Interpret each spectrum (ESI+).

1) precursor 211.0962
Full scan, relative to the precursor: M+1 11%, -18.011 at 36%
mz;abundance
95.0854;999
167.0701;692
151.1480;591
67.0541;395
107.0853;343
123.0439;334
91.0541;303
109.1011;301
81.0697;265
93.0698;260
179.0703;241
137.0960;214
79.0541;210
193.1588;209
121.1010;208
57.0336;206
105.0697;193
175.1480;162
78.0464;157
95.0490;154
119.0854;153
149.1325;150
Ion formula C11H15O4+; adduct and structure open. (p = 1.00). Eluted at 6.0 min. Collision energy 60.
Annotated peaks: m/z 57.0336 C3H5O+; m/z 67.0541 C5H7+; m/z 78.0464 C6H6+•; m/z 79.0541 C6H7+; m/z 81.0697 C6H9+; m/z 91.0541 C7H7+; m/z 93.0698 C7H9+; m/z 95.0490 C6H7O+; m/z 95.0854 C7H11+; m/z 105.0697 C8H9+; m/z 107.0853 C8H11+; m/z 109.1011 C8H13+; m/z 119.0854 C9H11+ (C2H4O4 lost); m/z 121.1010 C9H13+ (C2H2O4 lost); m/z 123.0439 C7H7O2+ (C4H8O2 lost); m/z 137.0960 C9H13O+ (C2H2O3 lost); m/z 167.0701 C9H11O3+ (C2H4O lost); m/z 179.0703 C10H11O3+ (CH4O lost)

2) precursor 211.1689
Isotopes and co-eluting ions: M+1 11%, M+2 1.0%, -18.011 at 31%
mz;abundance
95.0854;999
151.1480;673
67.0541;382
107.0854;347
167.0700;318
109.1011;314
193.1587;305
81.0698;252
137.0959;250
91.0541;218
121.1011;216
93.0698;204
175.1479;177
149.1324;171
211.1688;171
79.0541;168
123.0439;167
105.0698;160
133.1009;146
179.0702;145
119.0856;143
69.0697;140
Ion formula C13H23O2+; adduct and structure open. (p = 1.00). Eluted at 6.1 min. Collision energy 60.
Annotated peaks: m/z 67.0541 C5H7+; m/z 69.0697 C5H9+; m/z 79.0541 C6H7+; m/z 81.0698 C6H9+; m/z 91.0541 C7H7+; m/z 93.0698 C7H9+; m/z 95.0854 C7H11+; m/z 105.0698 C8H9+; m/z 107.0854 C8H11+; m/z 109.1011 C8H13+; m/z 121.1011 C9H13+ (C4H10O2 lost); m/z 133.1009 C10H13+ (C3H10O2 lost); m/z 137.0959 C9H13O+ (C4H10O lost); m/z 149.1324 C11H17+ (C2H6O2 lost); m/z 151.1480 C11H19+ (C2H4O2 lost); m/z 175.1479 C13H19+ (2 H2O lost); m/z 193.1587 C13H21O+ (H2O lost); m/z 211.1688 C13H23O2+ (precursor)

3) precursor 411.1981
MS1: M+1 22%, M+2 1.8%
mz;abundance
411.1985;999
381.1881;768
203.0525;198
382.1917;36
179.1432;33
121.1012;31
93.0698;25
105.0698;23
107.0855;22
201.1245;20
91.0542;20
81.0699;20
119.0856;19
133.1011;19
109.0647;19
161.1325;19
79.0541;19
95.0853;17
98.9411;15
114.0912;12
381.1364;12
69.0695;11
Ion C19H32NaO8+, likely [M+Na]+ of C19H32O8; structure open. (p = 0.95). Eluted at 6.1 min. Collision energy 60.
Annotated peaks: m/z 121.1012 C9H13+; m/z 179.1432 C12H19O+; m/z 203.0525 C6H12NaO6+; m/z 381.1881 C18H30NaO7+ (CH2O lost); m/z 411.1985 C19H32NaO8+ (precursor)

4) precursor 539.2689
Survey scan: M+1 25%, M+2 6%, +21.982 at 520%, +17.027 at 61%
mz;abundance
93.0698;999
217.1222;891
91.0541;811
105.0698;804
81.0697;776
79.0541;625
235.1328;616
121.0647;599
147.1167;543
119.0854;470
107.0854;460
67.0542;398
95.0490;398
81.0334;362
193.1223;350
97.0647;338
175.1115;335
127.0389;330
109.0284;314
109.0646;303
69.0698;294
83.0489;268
Ion formula probably C24H43O13+. (p = 0.53). Eluted at 6.1 min. Collision energy 60.
Annotated peaks: m/z 67.0542 C5H7+; m/z 69.0698 C5H9+; m/z 79.0541 C6H7+; m/z 81.0334 C5H5O+; m/z 81.0697 C6H9+; m/z 83.0489 C5H7O+; m/z 91.0541 C7H7+; m/z 93.0698 C7H9+; m/z 95.0490 C6H7O+; m/z 97.0647 C6H9O+; m/z 105.0698 C8H9+; m/z 107.0854 C8H11+; m/z 109.0284 C6H5O2+; m/z 109.0646 C7H9O+; m/z 119.0854 C9H11+; m/z 121.0647 C8H9O+; m/z 127.0389 C6H7O3+; m/z 147.1167 C11H15+; m/z 175.1115 C12H15O+; m/z 193.1223 C12H17O2+; m/z 217.1222 C14H17O2+; m/z 235.1328 C14H19O3+

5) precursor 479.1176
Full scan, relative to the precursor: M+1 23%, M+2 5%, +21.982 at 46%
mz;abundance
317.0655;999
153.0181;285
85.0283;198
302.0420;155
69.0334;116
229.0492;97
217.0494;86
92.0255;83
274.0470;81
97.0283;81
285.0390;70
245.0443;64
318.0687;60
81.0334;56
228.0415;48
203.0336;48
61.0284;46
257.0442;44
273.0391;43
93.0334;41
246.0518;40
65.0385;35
Neutral formula C22H22O12 ([M+H]+); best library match Isorhamnetin-3-O-glucoside, SMILES c1c(O)cc(O)c2c(=O)c(OC3OC(CO)C(O)C(O)C3O)c(-c3ccc(O)c(OC)c3)oc12. A positional isomer or stereoisomer could give the same spectrum. Belongs to Flavonoids. Eluted at 6.1 min. Collision energy 60.
Annotated peaks: m/z 61.0284 C2H5O2+; m/z 65.0385 C5H5+; m/z 69.0334 C4H5O+; m/z 81.0334 C5H5O+; m/z 85.0283 C4H5O2+; m/z 93.0334 C6H5O+; m/z 97.0283 C5H5O2+; m/z 153.0181 C7H5O4+; m/z 203.0336 C11H7O4+; m/z 217.0494 C12H9O4+; m/z 229.0492 C13H9O4+; m/z 245.0443 C13H9O5+; m/z 257.0442 C14H9O5+; m/z 273.0391 C14H9O6+; m/z 285.0390 C15H9O6+; m/z 302.0420 C15H10O7+•; m/z 317.0655 C16H13O7+

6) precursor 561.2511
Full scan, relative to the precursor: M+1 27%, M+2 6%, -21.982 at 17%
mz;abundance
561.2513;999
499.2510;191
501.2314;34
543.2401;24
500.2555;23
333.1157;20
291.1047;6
Ion C24H42NaO13+, likely [M+Na]+ of C24H42O13; structure open. (p = 0.98). Eluted at 6.1 min. Collision energy 60.
Annotated peaks: m/z 333.1157 C12H22NaO9+; m/z 499.2510 C23H40NaO10+ (CH2O3 lost); m/z 543.2401 C24H40NaO12+ (H2O lost); m/z 561.2513 C24H42NaO13+ (precursor)

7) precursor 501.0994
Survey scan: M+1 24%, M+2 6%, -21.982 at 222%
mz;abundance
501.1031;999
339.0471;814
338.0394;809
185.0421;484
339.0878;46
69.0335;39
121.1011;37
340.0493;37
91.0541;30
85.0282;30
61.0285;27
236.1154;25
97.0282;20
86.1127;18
Unknown. Eluted at 6.1 min. Collision energy 60.

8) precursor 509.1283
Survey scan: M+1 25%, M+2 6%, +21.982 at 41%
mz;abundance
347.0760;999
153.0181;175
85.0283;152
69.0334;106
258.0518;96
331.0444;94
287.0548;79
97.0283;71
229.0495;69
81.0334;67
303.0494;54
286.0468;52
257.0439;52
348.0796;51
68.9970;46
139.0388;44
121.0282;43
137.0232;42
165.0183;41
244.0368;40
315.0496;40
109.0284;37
Ion C23H25O13+, likely [M+H]+ of C23H24O13; structure open. Class: Flavonoids. (p = 0.97). Eluted at 6.1 min. Collision energy 60.
Structure candidates for C23H24O13 [M+H]+, most likely first: Syringetin-3-O-glucoside, COc1cc(-c2oc3cc(O)cc(O)c3c(=O)c2OC2OC(CO)C(O)C(O)C2O)cc(OC)c1O: 0.30; not listed: 0.70
Annotated peaks: m/z 68.9970 C3HO2+; m/z 69.0334 C4H5O+; m/z 81.0334 C5H5O+; m/z 85.0283 C4H5O2+; m/z 97.0283 C5H5O2+; m/z 121.0282 C7H5O2+; m/z 137.0232 C7H5O3+; m/z 139.0388 C7H7O3+; m/z 153.0181 C7H5O4+; m/z 165.0183 C8H5O4+; m/z 229.0495 C13H9O4+; m/z 257.0439 C14H9O5+; m/z 287.0548 C15H11O6+; m/z 303.0494 C15H11O7+; m/z 331.0444 C16H11O8+; m/z 347.0760 C17H15O8+

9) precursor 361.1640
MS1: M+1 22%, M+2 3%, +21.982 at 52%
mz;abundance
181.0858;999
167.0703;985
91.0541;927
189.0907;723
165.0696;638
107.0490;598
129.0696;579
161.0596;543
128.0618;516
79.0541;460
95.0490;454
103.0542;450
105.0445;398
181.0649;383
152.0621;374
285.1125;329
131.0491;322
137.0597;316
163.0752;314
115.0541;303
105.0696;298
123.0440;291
Ion formula C20H25O6+; adduct and structure open. (p = 1.00). Eluted at 6.1 min. Collision energy 60.
Annotated peaks: m/z 79.0541 C6H7+; m/z 91.0541 C7H7+; m/z 95.0490 C6H7O+; m/z 103.0542 C8H7+; m/z 105.0696 C8H9+; m/z 107.0490 C7H7O+; m/z 115.0541 C9H7+; m/z 123.0440 C7H7O2+; m/z 128.0618 C10H8+•; m/z 129.0696 C10H9+; m/z 131.0491 C9H7O+; m/z 137.0597 C8H9O2+; m/z 152.0621 C12H8+•; m/z 161.0596 C10H9O2+; m/z 163.0752 C10H11O2+; m/z 165.0696 C13H9+; m/z 167.0703 C9H11O3+; m/z 181.0649 C13H9O+; m/z 181.0858 C10H13O3+; m/z 189.0907 C12H13O2+; m/z 285.1125 C17H17O4+ (C3H8O2 lost)

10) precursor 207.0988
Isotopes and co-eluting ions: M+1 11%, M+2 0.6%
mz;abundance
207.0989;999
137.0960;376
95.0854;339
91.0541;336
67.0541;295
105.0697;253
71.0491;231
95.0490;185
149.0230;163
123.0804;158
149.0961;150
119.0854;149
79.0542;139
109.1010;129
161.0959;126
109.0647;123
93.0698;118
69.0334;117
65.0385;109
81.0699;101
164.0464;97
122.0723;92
Ion formula C10H16NaO3+; adduct and structure open. This ion alone may not settle the call. (p = 0.98). Eluted at 6.1 min. Collision energy 60.
Annotated peaks: m/z 65.0385 C5H5+; m/z 67.0541 C5H7+; m/z 69.0334 C4H5O+; m/z 71.0491 C4H7O+; m/z 79.0542 C6H7+; m/z 81.0699 C6H9+; m/z 91.0541 C7H7+; m/z 93.0698 C7H9+; m/z 95.0490 C6H7O+; m/z 95.0854 C7H11+; m/z 105.0697 C8H9+; m/z 109.0647 C7H9O+ (C3H7NaO2 lost); m/z 109.1010 C8H13+ (C2H3NaO3 lost); m/z 119.0854 C9H11+ (CH5NaO3 lost); m/z 122.0723 C8H10O+•; m/z 123.0804 C8H11O+ (C2H5NaO2 lost); m/z 137.0960 C9H13O+ (CH3NaO2 lost); m/z 149.0961 C10H13O+ (H3NaO2 lost); m/z 207.0989 C10H16NaO3+ (precursor)

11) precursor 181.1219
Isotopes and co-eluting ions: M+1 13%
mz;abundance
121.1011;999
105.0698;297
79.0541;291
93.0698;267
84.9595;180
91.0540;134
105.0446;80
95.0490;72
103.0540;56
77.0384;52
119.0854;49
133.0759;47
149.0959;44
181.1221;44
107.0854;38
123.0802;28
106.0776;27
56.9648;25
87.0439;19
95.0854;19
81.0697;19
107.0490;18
Ion formula C11H17O2+; adduct and structure open. (p = 1.00). Eluted at 6.1 min. Collision energy 60.
Annotated peaks: m/z 77.0384 C6H5+; m/z 79.0541 C6H7+; m/z 91.0540 C7H7+ (C4H10O2 lost); m/z 93.0698 C7H9+ (C4H8O2 lost); m/z 95.0490 C6H7O+ (C5H10O lost); m/z 103.0540 C8H7+ (C3H10O2 lost); m/z 105.0698 C8H9+ (C3H8O2 lost); m/z 119.0854 C9H11+ (C2H6O2 lost); m/z 121.1011 C9H13+ (C2H4O2 lost); m/z 149.0959 C10H13O+ (CH4O lost); m/z 181.1221 C11H17O2+ (precursor)

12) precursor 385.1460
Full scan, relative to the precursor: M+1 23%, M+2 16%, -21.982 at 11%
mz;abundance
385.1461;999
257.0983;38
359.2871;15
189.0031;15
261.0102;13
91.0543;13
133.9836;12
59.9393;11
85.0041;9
No annotation. Eluted at 6.1 min. Collision energy 60.

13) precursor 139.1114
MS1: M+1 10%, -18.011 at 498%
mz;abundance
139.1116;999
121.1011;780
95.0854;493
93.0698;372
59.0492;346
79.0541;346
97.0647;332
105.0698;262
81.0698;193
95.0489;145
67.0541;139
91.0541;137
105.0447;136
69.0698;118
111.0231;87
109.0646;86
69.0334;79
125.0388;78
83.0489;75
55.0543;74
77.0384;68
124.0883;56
Ion formula C9H15O+; adduct and structure open. (p = 1.00). Eluted at 6.1 min. Collision energy 60.
Annotated peaks: m/z 55.0543 C4H7+ (C5H8O lost); m/z 59.0492 C3H7O+ (C6H8 lost); m/z 67.0541 C5H7+ (C4H8O lost); m/z 69.0334 C4H5O+ (C5H10 lost); m/z 69.0698 C5H9+ (C4H6O lost); m/z 77.0384 C6H5+ (C3H10O lost); m/z 79.0541 C6H7+ (C3H8O lost); m/z 81.0698 C6H9+ (C3H6O lost); m/z 83.0489 C5H7O+ (C4H8 lost); m/z 91.0541 C7H7+ (C2H8O lost); m/z 93.0698 C7H9+ (C2H6O lost); m/z 95.0489 C6H7O+ (C3H8 lost); m/z 95.0854 C7H11+ (C2H4O lost); m/z 97.0647 C6H9O+ (C3H6 lost); m/z 105.0698 C8H9+ (CH6O lost); m/z 109.0646 C7H9O+ (C2H6 lost); m/z 121.1011 C9H13+ (H2O lost); m/z 139.1116 C9H15O+ (precursor)

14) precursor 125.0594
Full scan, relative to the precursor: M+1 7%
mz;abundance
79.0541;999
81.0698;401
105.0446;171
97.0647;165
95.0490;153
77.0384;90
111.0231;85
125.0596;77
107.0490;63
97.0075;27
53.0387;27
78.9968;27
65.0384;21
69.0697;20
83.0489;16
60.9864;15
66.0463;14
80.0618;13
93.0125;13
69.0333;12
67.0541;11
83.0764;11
Ion formula C7H9O2+; adduct and structure open. (p = 0.99). Eluted at 6.2 min. Collision energy 60.
Annotated peaks: m/z 77.0384 C6H5+ (CH4O2 lost); m/z 79.0541 C6H7+ (CH2O2 lost); m/z 81.0698 C6H9+ (CO2 lost); m/z 95.0490 C6H7O+ (CH2O lost); m/z 97.0647 C6H9O+ (CO lost); m/z 107.0490 C7H7O+ (H2O lost); m/z 125.0596 C7H9O2+ (precursor)

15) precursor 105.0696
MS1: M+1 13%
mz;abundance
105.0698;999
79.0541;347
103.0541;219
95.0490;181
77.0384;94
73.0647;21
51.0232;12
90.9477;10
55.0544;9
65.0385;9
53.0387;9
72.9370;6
Ion formula C8H9+; adduct and structure open. (p = 1.00). Eluted at 6.2 min. Collision energy 60.
Annotated peaks: m/z 77.0384 C6H5+ (C2H4 lost); m/z 79.0541 C6H7+ (C2H2 lost); m/z 105.0698 C8H9+ (precursor)

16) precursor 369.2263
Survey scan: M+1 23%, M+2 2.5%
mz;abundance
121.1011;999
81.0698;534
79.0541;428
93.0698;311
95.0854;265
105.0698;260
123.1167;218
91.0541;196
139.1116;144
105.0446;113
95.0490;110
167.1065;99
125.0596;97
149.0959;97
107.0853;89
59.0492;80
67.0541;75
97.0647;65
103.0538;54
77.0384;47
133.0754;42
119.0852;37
Ion formula C20H33O6+; adduct and structure open. (p = 0.97). Eluted at 6.2 min. Collision energy 60.
Annotated peaks: m/z 59.0492 C3H7O+; m/z 67.0541 C5H7+; m/z 77.0384 C6H5+; m/z 79.0541 C6H7+; m/z 81.0698 C6H9+; m/z 91.0541 C7H7+; m/z 93.0698 C7H9+; m/z 95.0490 C6H7O+; m/z 95.0854 C7H11+; m/z 97.0647 C6H9O+; m/z 103.0538 C8H7+; m/z 105.0698 C8H9+; m/z 107.0853 C8H11+; m/z 121.1011 C9H13+; m/z 123.1167 C9H15+; m/z 125.0596 C7H9O2+; m/z 139.1116 C9H15O+; m/z 149.0959 C10H13O+; m/z 167.1065 C10H15O2+

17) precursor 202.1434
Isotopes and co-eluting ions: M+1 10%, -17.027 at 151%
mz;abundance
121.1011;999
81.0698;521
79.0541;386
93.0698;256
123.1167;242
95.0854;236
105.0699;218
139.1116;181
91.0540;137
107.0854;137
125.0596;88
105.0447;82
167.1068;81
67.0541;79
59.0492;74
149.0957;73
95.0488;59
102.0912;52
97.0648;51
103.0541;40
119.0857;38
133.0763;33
Ion formula C10H20NO3+; adduct and structure open. (p = 1.00). Eluted at 6.2 min. Collision energy 60.
Annotated peaks: m/z 59.0492 C3H7O+; m/z 67.0541 C5H7+; m/z 79.0541 C6H7+; m/z 81.0698 C6H9+; m/z 91.0540 C7H7+; m/z 93.0698 C7H9+; m/z 95.0488 C6H7O+; m/z 95.0854 C7H11+; m/z 97.0648 C6H9O+; m/z 103.0541 C8H7+ (C2H13NO3 lost); m/z 105.0699 C8H9+ (C2H11NO3 lost); m/z 107.0854 C8H11+ (C2H9NO3 lost); m/z 121.1011 C9H13+ (CH7NO3 lost); m/z 123.1167 C9H15+ (CH5NO3 lost); m/z 125.0596 C7H9O2+ (C3H11NO lost); m/z 139.1116 C9H15O+ (CH5NO2 lost); m/z 149.0957 C10H13O+ (2 H2O + NH3 lost); m/z 167.1068 C10H15O2+ (H2O + NH3 lost)

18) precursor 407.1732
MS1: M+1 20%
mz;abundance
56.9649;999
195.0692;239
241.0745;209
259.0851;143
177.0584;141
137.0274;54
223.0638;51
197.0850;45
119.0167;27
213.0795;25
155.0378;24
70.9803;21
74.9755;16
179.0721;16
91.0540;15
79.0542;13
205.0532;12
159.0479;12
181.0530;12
Unassigned. Eluted at 6.2 min. Collision energy 60.

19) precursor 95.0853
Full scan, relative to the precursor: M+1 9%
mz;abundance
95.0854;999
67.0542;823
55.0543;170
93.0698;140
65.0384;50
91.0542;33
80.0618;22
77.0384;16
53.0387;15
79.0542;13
Ion formula C7H11+; adduct and structure open. (p = 1.00). Eluted at 6.2 min. Collision energy 60.
Annotated peaks: m/z 55.0543 C4H7+ (C3H4 lost); m/z 65.0384 C5H5+ (C2H6 lost); m/z 67.0542 C5H7+ (C2H4 lost); m/z 95.0854 C7H11+ (precursor)

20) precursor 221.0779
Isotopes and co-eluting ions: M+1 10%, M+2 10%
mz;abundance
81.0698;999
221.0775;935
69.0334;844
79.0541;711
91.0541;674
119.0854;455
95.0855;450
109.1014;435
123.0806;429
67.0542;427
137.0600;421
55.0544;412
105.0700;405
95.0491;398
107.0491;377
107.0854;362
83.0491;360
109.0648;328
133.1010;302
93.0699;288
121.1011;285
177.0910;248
Ion C10H14NaO4+, likely [M+Na]+ of C10H14O4; structure open. This ion alone may not settle the call. (p = 0.92). Eluted at 6.2 min. Collision energy 60.
Annotated peaks: m/z 55.0544 C4H7+; m/z 67.0542 C5H7+; m/z 69.0334 C4H5O+; m/z 79.0541 C6H7+; m/z 81.0698 C6H9+; m/z 83.0491 C5H7O+; m/z 91.0541 C7H7+; m/z 93.0699 C7H9+; m/z 95.0491 C6H7O+; m/z 95.0855 C7H11+; m/z 105.0700 C8H9+; m/z 107.0491 C7H7O+; m/z 107.0854 C8H11+; m/z 109.0648 C7H9O+; m/z 109.1014 C8H13+; m/z 119.0854 C9H11+; m/z 123.0806 C8H11O+ (C2H3NaO3 lost); m/z 137.0600 C8H9O2+ (C2H5NaO2 lost); m/z 221.0775 C10H14NaO4+ (precursor)

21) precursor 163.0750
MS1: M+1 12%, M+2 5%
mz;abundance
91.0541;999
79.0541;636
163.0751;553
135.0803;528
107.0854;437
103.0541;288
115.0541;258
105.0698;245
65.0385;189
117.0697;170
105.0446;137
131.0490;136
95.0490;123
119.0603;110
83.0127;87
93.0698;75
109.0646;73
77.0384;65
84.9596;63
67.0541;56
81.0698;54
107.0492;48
Ion formula C10H11O2+; adduct and structure open. (p = 1.00). Eluted at 6.2 min. Collision energy 60.
Annotated peaks: m/z 65.0385 C5H5+ (C5H6O2 lost); m/z 67.0541 C5H7+ (C5H4O2 lost); m/z 77.0384 C6H5+ (C4H6O2 lost); m/z 79.0541 C6H7+ (C4H4O2 lost); m/z 81.0698 C6H9+ (C4H2O2 lost); m/z 83.0127 C4H3O2+ (C6H8 lost); m/z 91.0541 C7H7+ (C3H4O2 lost); m/z 93.0698 C7H9+ (C3H2O2 lost); m/z 95.0490 C6H7O+ (C4H4O lost); m/z 103.0541 C8H7+ (C2H4O2 lost); m/z 105.0698 C8H9+ (C2H2O2 lost); m/z 107.0492 C7H7O+ (C3H4O lost); m/z 107.0854 C8H11+ (C2O2 lost); m/z 109.0646 C7H9O+ (C3H2O lost); m/z 115.0541 C9H7+ (CH4O2 lost); m/z 117.0697 C9H9+ (CH2O2 lost); m/z 131.0490 C9H7O+ (CH4O lost); m/z 135.0803 C9H11O+ (CO lost); m/z 163.0751 C10H11O2+ (precursor)

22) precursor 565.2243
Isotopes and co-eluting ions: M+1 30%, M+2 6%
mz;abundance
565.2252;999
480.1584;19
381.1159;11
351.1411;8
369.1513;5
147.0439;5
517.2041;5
Ion C26H38NaO12+, likely [M+Na]+ of C26H38O12; structure open. (p = 0.99). Eluted at 6.2 min. Collision energy 60.
Structure candidates for C26H38O12 [M+Na]+, most likely first: C=CC(C)(O)CCC=C(C)C(=O)OCC1OC(OCC(O)C(O)c2ccc(O)c(OC)c2)C(O)C(O)C1O: 0.16; not listed: 0.84
Annotated peaks: m/z 147.0439 C9H7O2+; m/z 351.1411 C16H24NaO7+; m/z 369.1513 C16H26NaO8+; m/z 381.1159 C16H22NaO9+; m/z 480.1584 C21H29NaO11+•; m/z 517.2041 C25H34NaO10+ (CH4O2 lost); m/z 565.2252 C26H38NaO12+ (precursor)

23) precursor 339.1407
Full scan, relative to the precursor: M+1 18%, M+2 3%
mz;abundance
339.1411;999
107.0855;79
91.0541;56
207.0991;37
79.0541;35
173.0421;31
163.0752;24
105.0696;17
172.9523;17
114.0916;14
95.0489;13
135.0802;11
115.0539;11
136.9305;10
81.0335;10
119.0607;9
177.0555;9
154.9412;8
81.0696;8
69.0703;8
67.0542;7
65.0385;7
Ion C15H24NaO7+, likely [M+Na]+ of C15H24O7; structure open. (p = 0.96). Eluted at 6.2 min. Collision energy 60.
Annotated peaks: m/z 65.0385 C5H5+; m/z 67.0542 C5H7+; m/z 69.0703 C5H9+; m/z 79.0541 C6H7+; m/z 81.0335 C5H5O+; m/z 81.0696 C6H9+; m/z 91.0541 C7H7+; m/z 95.0489 C6H7O+; m/z 105.0696 C8H9+; m/z 107.0855 C8H11+; m/z 115.0539 C9H7+; m/z 135.0802 C9H11O+; m/z 163.0752 C10H11O2+; m/z 173.0421 C5H10NaO5+; m/z 207.0991 C10H16NaO3+; m/z 339.1411 C15H24NaO7+ (precursor)

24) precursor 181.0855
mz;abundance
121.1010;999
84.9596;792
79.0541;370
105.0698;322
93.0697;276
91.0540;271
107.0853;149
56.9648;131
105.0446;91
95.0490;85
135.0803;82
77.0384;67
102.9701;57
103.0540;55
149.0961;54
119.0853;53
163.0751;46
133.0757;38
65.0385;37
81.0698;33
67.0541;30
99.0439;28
Ion formula C10H13O3+; adduct and structure open. (p = 0.99). Eluted at 6.2 min. Collision energy 60.
Annotated peaks: m/z 77.0384 C6H5+; m/z 79.0541 C6H7+; m/z 91.0540 C7H7+ (C3H6O3 lost); m/z 93.0697 C7H9+ (C3H4O3 lost); m/z 95.0490 C6H7O+ (C4H6O2 lost); m/z 103.0540 C8H7+ (C2H6O3 lost); m/z 105.0698 C8H9+ (C2H4O3 lost); m/z 107.0853 C8H11+ (C2H2O3 lost); m/z 119.0853 C9H11+ (CH2O3 lost); m/z 135.0803 C9H11O+ (CH2O2 lost); m/z 163.0751 C10H11O2+ (H2O lost)

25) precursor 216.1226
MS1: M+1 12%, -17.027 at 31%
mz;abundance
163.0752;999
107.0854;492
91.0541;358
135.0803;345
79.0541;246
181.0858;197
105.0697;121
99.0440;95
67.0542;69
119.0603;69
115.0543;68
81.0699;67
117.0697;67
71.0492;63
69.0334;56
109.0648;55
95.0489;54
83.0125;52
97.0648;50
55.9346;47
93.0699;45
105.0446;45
Ion formula C10H18NO4+; adduct and structure open. (p = 1.00). Eluted at 6.2 min. Collision energy 60.
Annotated peaks: m/z 67.0542 C5H7+; m/z 69.0334 C4H5O+; m/z 71.0492 C4H7O+; m/z 79.0541 C6H7+; m/z 81.0699 C6H9+; m/z 83.0125 C4H3O2+; m/z 91.0541 C7H7+; m/z 93.0699 C7H9+; m/z 95.0489 C6H7O+; m/z 97.0648 C6H9O+; m/z 99.0440 C5H7O2+; m/z 105.0697 C8H9+; m/z 107.0854 C8H11+; m/z 109.0648 C7H9O+; m/z 115.0543 C9H7+; m/z 117.0697 C9H9+ (CH9NO4 lost); m/z 135.0803 C9H11O+ (CH7NO3 lost); m/z 163.0752 C10H11O2+ (2 H2O + NH3 lost); m/z 181.0858 C10H13O3+ (H2O + NH3 lost)

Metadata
Instrument: Thermo Q Exactive Orbitrap
Sample: run type: pooled QC; method: positive mode; chromatography: Reversed phase; ACQUITY UPLC BEH C18 (100 x 2.1mm,1.7um); material: Plant
Title: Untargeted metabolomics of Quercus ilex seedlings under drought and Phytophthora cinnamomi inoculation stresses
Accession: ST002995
